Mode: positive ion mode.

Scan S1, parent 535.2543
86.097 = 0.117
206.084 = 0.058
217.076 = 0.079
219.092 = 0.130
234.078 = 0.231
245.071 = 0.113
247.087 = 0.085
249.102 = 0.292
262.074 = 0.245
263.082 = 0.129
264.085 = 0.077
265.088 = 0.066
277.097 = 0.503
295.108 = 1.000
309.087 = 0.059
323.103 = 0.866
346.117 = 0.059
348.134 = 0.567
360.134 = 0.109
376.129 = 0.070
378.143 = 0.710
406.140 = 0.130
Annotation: Unassigned. Retention 691 s.

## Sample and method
Instrument: Q Exactive
Extract: methanol
Run type: medium control
Title: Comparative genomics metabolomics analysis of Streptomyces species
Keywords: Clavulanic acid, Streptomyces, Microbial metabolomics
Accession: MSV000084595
